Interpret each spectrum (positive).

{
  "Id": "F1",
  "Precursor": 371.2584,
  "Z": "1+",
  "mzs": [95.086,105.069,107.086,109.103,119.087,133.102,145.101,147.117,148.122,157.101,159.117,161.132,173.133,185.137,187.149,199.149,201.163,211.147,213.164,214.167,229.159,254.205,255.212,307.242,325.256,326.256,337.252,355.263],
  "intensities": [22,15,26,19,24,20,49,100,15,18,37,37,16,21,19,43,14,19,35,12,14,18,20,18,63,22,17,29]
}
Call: Ion formula C24H35O3+; adduct and structure open. Class: Steroids and steroid derivatives. tR 244 s.
Structure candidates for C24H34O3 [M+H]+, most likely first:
CC(CCC(=O)O)C1CCC2C3C=CC4C=CCCC4(C)C3CC(=O)C12C (in silico) (10%)
3-Oxo-5beta-chola-8(14),11-dien-24-oic Acid, CC(CCC(=O)O)C1CCC2=C3CCC4CC(=O)CCC4(C)C3C=CC21C (4%)
other (86%)
Fragment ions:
95.086 C7H11+
105.069 C8H9+
107.086 C8H11+
133.102 C10H13+
145.101 C11H13+
147.117 C11H15+
157.101 C12H13+
159.117 C12H15+
173.133 C13H17+
187.149 C14H19+
199.149 C15H19+
213.164 C16H21+
229.159 C16H21O+
255.212 C19H27+

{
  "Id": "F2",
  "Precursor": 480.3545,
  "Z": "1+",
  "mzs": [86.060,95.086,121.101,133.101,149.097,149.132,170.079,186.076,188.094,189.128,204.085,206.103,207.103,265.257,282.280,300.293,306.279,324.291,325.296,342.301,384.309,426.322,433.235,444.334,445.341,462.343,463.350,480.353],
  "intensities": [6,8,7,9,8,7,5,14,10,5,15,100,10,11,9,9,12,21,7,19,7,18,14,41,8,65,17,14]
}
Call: Ion C24H50NO8+, likely [M+H]+ of C24H49NO8; structure open. tR 244 s.
Fragment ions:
86.060 C4H8NO+
95.086 C7H11+
121.101 C9H13+
133.101 C10H13+
149.097 C10H13O+
149.132 C11H17+
186.076 C8H12NO4+
189.128 C13H17O+
206.103 C8H16NO5+
207.103 C12H15O3+
282.280 C18H36NO+
342.301 C20H40NO3+
426.322 C24H44NO5+
444.334 C24H46NO6+
462.343 C24H48NO7+
480.353 precursor

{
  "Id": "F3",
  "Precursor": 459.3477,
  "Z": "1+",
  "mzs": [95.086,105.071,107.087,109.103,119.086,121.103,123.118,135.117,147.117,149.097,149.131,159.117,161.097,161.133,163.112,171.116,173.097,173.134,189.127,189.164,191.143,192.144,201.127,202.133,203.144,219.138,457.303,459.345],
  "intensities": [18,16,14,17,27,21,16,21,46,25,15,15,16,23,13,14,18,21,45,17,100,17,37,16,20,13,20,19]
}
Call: Ion C29H47O4+, likely [M+H]+ of C29H46O4; structure open. tR 248 s.
Fragment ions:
95.086 C7H11+
105.071 C8H9+
119.086 C9H11+
123.118 C9H15+
135.117 C10H15+
147.117 C11H15+
149.097 C10H13O+
159.117 C12H15+
161.097 C11H13O+
161.133 C12H17+
163.112 C11H15O+
173.097 C12H13O+
189.164 C14H21+
191.143 C13H19O+
203.144 C14H19O+
219.138 C14H19O2+
459.345 precursor

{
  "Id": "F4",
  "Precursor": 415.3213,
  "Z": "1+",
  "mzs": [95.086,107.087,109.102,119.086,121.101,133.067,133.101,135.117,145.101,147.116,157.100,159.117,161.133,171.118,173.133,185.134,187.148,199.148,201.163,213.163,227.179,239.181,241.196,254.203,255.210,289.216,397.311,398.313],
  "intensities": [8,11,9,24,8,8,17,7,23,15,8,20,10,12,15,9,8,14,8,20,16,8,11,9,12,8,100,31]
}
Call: trihydroxycholestanoic acid, C27H46O5, [M+H-2H2O]+, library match (level 2). SMILES CC(CCCC(C)C1CCC2C3C(O)CC4CC(O)CCC4(C)C3CC(O)C12C)C(=O)O. tR 266 s.
Fragment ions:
95.086 C7H11+
107.087 C8H11+
109.102 C8H13+
119.086 C9H11+
121.101 C9H13+
133.101 C10H13+
135.117 C10H15+
145.101 C11H13+
147.116 C11H15+
159.117 C12H15+
161.133 C12H17+
171.118 C13H15+
173.133 C13H17+
185.134 C14H17+
187.148 C14H19+
199.148 C15H19+
239.181 C18H23+
241.196 C18H25+
289.216 C19H29O2+
397.311 C27H41O2+

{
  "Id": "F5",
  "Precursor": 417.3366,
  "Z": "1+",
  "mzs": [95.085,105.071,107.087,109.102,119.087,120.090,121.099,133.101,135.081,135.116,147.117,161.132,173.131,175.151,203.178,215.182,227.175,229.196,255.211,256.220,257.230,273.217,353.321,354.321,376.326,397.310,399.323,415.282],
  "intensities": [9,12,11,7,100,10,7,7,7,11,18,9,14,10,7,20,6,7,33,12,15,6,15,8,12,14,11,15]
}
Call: Ion formula C27H45O3+; adduct and structure open. tR 270 s.
Structure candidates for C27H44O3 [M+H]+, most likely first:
Calcitriol, C=C1C(=CC=C2CCCC3(C)C2CCC3C(C)CCCC(C)(C)O)CC(O)CC1O (34%)
Secalciferol, C=C1CCC(O)CC1=CC=C1CCCC2(C)C1CCC2C(C)CCC(O)C(C)(C)O (20%)
Tacalcitol, C=C1C(=CC=C2CCCC3(C)C2CCC3C(C)CCC(O)C(C)C)CC(O)CC1O (12%)
CC(C)=CC1OC2CC3C4CCC5CC(O)CCC5(C)C4CCC3(C)C2C(C)C1O (3%)
other (31%)
Fragment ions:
105.071 C8H9+
109.102 C8H13+
119.087 C9H11+
133.101 C10H13+
135.081 C9H11O+
147.117 C11H15+
161.132 C12H17+
229.196 C17H25+
255.211 C19H27+
256.220 C19H28+•
353.321 C26H41+

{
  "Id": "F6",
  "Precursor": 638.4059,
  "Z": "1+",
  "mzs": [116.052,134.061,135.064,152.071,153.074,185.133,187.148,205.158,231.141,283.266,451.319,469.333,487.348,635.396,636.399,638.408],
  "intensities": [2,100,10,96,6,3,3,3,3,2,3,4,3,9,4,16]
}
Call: Ion C38H56NO7+, likely [M+H]+ of C38H55NO7; structure open. tR 274 s.
Structure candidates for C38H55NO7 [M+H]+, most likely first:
CNc1ccccc1C(=O)OC1CC2(C)C(O)CC3(C)C(C(=O)CC4C5(C)CCC(O)C(C)(CO)C5CCC43C)C2CC1(C)C=O (44%)
CNc1ccccc1C(=O)OC1CC2(C)C(O)CC3(C)C4(C)CCC5C(C)(CO)C(O)CCC5(C)C4CC4OC43C2CC1(C)C=O (18%)
other (38%)
Fragment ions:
134.061 C8H8NO+
152.071 C8H10NO2+
638.408 precursor

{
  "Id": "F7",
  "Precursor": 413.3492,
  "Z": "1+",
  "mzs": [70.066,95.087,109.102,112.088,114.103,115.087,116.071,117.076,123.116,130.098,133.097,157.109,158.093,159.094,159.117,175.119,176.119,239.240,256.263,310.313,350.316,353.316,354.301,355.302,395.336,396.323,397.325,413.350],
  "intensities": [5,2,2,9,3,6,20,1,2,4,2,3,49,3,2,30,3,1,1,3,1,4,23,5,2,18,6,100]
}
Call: Level 2: C16:0 N-Acyl Arginine | C22H44N4O3 | [M+H]+ | CCCCCCCCCCCCCCCC(=O)NC(CCCN=C(N)N)C(=O)O Chain, branch and double-bond positions are not determined. tR 284 s.
Fragment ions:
95.087 C7H11+
109.102 C8H13+
112.088 C5H10N3+
114.103 C5H12N3+
115.087 C5H11N2O+
116.071 C5H10NO2+
130.098 C5H12N3O+
133.097 C5H13N2O2+
157.109 C6H13N4O+
158.093 C6H12N3O2+
175.119 C6H15N4O2+
176.119 C10H14N3+
310.313 C20H40NO+
353.316 C21H41N2O2+
354.301 C21H40NO3+
396.323 C22H42N3O3+
413.350 precursor

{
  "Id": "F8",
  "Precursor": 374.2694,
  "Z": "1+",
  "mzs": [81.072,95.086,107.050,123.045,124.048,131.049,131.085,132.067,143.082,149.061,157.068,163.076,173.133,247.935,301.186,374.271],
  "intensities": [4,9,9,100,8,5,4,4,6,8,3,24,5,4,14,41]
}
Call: Ion formula C23H36NO3+; adduct and structure open. tR 289 s.
Fragment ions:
95.086 C7H11+
107.050 C7H7O+
123.045 C7H7O2+
131.049 C9H7O+
149.061 C9H9O2+
163.076 C10H11O2+
173.133 C13H17+
374.271 precursor

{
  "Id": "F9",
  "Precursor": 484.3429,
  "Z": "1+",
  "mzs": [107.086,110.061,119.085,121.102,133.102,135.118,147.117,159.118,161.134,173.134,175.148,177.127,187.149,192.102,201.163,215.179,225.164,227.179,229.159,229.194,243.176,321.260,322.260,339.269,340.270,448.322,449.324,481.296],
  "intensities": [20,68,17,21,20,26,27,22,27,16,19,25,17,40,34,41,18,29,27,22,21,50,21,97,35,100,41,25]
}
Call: Ion C30H46NO4+, likely [M+H]+ of C30H45NO4; structure open. tR 301 s.
Structure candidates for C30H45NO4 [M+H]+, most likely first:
CC(CCC(=O)Nc1ccccc1O)C1CCC2C3CCC4CC(O)CCC4(C)C3CC(O)C12C (in silico) (13%)
other (87%)
Fragment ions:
107.086 C8H11+
110.061 C6H8NO+
119.085 C9H11+
121.102 C9H13+
133.102 C10H13+
135.118 C10H15+
147.117 C11H15+
159.118 C12H15+
161.134 C12H17+
175.148 C13H19+
177.127 C12H17O+
187.149 C14H19+
192.102 C11H14NO2+
225.164 C17H21+
229.159 C16H21O+
243.176 C17H23O+
321.260 C24H33+
339.269 C24H35O+
448.322 C30H42NO2+

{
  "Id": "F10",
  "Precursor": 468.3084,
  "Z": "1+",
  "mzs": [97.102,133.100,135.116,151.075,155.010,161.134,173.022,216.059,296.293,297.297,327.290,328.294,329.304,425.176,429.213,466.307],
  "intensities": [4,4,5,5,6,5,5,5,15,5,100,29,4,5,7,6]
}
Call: [M+H]+ of LPE 17:0, C22H46NO7P (rule-based lipid annotation). The spectrum gives chain length, not branching or attachment site. tR 305 s.
Fragment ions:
97.102 C7H13+
151.075 C9H11O2+
155.010 C3H8O5P+
173.022 C3H10O6P+
327.290 C20H39O3+

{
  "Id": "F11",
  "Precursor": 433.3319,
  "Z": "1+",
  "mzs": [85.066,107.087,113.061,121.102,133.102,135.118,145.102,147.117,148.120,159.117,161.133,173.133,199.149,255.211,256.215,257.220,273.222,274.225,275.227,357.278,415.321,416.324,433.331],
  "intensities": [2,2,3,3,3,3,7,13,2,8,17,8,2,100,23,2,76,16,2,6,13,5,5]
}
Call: Ion formula C27H45O4+; adduct and structure open. tR 326 s.
Fragment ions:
145.102 C11H13+
147.117 C11H15+
159.117 C12H15+
161.133 C12H17+
173.133 C13H17+
255.211 C19H27+
273.222 C19H29O+
415.321 C27H43O3+
433.331 precursor

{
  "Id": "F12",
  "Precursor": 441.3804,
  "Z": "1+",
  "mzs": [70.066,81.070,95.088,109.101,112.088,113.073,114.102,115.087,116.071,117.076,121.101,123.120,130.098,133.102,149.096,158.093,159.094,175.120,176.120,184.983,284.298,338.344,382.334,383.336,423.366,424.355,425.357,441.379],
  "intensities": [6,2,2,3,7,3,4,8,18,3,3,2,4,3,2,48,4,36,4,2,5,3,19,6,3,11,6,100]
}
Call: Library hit: CCCCCCCCCCCCCCCCCC(=O)NC(CCCN=C(N)N)C(=O)O; C24H48N4O3; [M+H]+. Chain isomers are possible. tR 329 s.
Fragment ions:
109.101 C8H13+
112.088 C5H10N3+
114.102 C5H12N3+
115.087 C5H11N2O+
116.071 C5H10NO2+
130.098 C5H12N3O+
133.102 C10H13+
158.093 C6H12N3O2+
175.120 C6H15N4O2+
382.334 C23H44NO3+
424.355 C24H46N3O3+
441.379 precursor

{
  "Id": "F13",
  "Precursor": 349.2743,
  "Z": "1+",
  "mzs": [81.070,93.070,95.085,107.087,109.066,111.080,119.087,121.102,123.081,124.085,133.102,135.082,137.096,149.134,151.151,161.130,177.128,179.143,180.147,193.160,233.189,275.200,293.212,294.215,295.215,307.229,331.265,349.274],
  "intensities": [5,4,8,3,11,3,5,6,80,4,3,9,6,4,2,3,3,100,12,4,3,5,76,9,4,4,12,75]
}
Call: Ion formula C22H37O3+; adduct and structure open. tR 337 s.
Fragment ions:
81.070 C6H9+
95.085 C7H11+
109.066 C7H9O+
119.087 C9H11+
121.102 C9H13+
123.081 C8H11O+
135.082 C9H11O+
137.096 C9H13O+
179.143 C12H19O+
293.212 C18H29O3+
307.229 C19H31O3+
331.265 C22H35O2+
349.274 precursor

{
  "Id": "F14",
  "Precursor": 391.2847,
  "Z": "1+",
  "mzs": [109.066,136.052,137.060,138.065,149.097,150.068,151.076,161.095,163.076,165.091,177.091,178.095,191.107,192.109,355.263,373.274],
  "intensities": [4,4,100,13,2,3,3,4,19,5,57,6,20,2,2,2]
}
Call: Ion formula C24H39O4+; adduct and structure open. tR 342 s.
Fragment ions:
109.066 C7H9O+
137.060 C8H9O2+
163.076 C10H11O2+
165.091 C10H13O2+
177.091 C11H13O2+
191.107 C12H15O2+

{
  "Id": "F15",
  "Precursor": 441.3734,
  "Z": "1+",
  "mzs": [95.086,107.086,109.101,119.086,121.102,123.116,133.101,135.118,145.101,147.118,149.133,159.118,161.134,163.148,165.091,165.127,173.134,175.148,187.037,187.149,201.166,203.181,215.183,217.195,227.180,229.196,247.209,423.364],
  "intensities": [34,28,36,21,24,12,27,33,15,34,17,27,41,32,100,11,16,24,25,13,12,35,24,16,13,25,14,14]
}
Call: Ion formula C30H49O2+; adduct and structure open. tR 342 s.
Fragment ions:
95.086 C7H11+
107.086 C8H11+
109.101 C8H13+
119.086 C9H11+
121.102 C9H13+
133.101 C10H13+
135.118 C10H15+
145.101 C11H13+
147.118 C11H15+
149.133 C11H17+
159.118 C12H15+
161.134 C12H17+
163.148 C12H19+
165.091 C10H13O2+
173.134 C13H17+
175.148 C13H19+
187.149 C14H19+
203.181 C15H23+
217.195 C16H25+
227.180 C17H23+
229.196 C17H25+
423.364 C30H47O+

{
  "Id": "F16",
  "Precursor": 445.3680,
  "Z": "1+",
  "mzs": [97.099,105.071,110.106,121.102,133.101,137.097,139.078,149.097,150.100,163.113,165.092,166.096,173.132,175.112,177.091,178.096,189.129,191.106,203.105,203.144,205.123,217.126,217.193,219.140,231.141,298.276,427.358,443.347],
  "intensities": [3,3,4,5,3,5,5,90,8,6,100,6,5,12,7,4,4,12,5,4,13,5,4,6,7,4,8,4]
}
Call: Tentative composition C29H49O3+. tR 406 s.
Fragment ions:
121.102 C9H13+
137.097 C9H13O+
149.097 C10H13O+
163.113 C11H15O+
165.092 C10H13O2+
173.132 C13H17+
175.112 C12H15O+
177.091 C11H13O2+
205.123 C13H17O2+
427.358 C29H47O2+

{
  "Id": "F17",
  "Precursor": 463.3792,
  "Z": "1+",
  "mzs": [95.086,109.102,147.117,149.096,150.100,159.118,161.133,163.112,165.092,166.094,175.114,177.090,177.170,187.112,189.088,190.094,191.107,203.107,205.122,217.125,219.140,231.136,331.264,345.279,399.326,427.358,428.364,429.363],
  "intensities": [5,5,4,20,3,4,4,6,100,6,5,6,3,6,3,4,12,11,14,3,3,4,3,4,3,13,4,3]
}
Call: Ion C29H51O4+, likely [M+H]+ of C29H50O4; structure open. Class: Prenol lipids. tR 408 s.
Structure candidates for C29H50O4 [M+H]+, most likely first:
Cc1c(C)c2c(c(C)c1O)CCC(C)(CCCC(C)CCCC(C)(O)CCCC(C)(C)O)O2 (22%)
Cc1c(C)c2c(c(C)c1O)CCC(C)(CCCC(C)CC(O)CC(C)CCCC(C)(C)O)O2 (5%)
CC1=C(C)C(=O)C(CCC(C)(O)CCCC(C)CCCC(C)CCCC(C)CO)=C(C)C1=O (4%)
other (69%)
Fragment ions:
95.086 C7H11+
109.102 C8H13+
149.096 C10H13O+
163.112 C11H15O+
165.092 C10H13O2+
187.112 C13H15O+
191.107 C12H15O2+
203.107 C13H15O2+
205.122 C13H17O2+
427.358 C29H47O2+

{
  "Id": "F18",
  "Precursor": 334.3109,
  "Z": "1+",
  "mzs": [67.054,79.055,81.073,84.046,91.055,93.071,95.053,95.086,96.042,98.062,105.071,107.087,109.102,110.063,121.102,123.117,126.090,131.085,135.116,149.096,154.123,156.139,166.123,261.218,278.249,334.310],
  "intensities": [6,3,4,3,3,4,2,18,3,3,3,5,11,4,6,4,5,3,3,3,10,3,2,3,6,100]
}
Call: Ion formula C22H40NO+; adduct and structure open. tR 428 s.
Fragment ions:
67.054 C5H7+
79.055 C6H7+
84.046 C4H6NO+
91.055 C7H7+
93.071 C7H9+
95.086 C7H11+
109.102 C8H13+
121.102 C9H13+
123.117 C9H15+
154.123 C9H16NO+
156.139 C9H18NO+
166.123 C10H16NO+
278.249 C18H32NO+
334.310 precursor

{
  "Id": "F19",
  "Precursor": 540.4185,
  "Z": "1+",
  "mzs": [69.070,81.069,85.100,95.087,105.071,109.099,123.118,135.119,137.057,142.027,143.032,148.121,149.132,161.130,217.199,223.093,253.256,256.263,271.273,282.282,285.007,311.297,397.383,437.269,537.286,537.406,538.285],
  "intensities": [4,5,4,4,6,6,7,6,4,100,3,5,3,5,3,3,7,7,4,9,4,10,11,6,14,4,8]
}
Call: Ion formula C31H59NO4P+; adduct and structure open. tR 438 s.
Structure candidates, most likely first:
CCC(CCC(C)C1CCC2C3CCC4CC(OP(=O)(O)OCCN)CCC4(C)C3CCC12C)C(C)C as [M+H]+ (14%)
CCOP(=O)(OCC)OC1CCC2(C)C(=CCC3C2CCC2(C)C(C(C)CCCC(C)C)CCC32)C1 as [M+NH4]+ (5%)
other (81%)
Fragment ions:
123.118 C9H15+
142.027 C2H9NO4P+
397.383 C29H49+

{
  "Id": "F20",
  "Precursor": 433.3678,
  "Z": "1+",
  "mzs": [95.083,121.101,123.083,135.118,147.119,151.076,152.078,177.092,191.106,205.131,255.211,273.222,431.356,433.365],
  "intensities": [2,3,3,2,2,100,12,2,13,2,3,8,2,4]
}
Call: Ion C28H49O3+, likely [M+H]+ of C28H48O3; structure open. tR 443 s.
Structure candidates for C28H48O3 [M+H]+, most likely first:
13'-Hydroxy-gamma-tocopherol, Cc1c(O)cc2c(c1C)OC(C)(CCCC(C)CCCC(C)CCCC(C)CO)CC2 (30%)
Cc1cc(O)c(C)c2c1OC(C)(CCCC(C)CCCC(C)CCCC(C)CO)CC2 (in silico) (4%)
other (66%)
Fragment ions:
151.076 C9H11O2+
273.222 C19H29O+
433.365 precursor

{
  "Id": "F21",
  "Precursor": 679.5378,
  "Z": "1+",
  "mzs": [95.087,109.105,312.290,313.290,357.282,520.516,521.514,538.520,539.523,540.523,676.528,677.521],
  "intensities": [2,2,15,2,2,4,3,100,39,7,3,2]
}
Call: Ion C36H76N2O7P+, likely [M+H]+ of C36H75N2O7P; structure open. tR 478 s.
Fragment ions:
312.290 C19H38NO2+
538.520 C34H68NO3+

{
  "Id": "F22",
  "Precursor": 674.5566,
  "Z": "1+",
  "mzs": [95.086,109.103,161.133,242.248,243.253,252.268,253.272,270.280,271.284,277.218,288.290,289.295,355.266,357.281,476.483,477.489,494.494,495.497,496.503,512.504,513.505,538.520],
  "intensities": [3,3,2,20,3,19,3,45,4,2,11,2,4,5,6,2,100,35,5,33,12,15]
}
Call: Ion C38H76NO8+, likely [M+H]+ of C38H75NO8; structure open. tR 484 s.
Fragment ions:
270.280 C17H36NO+
288.290 C17H38NO2+
357.281 C24H37O2+
476.483 C32H62NO+
494.494 C32H64NO2+
512.504 C32H66NO3+
538.520 C34H68NO3+
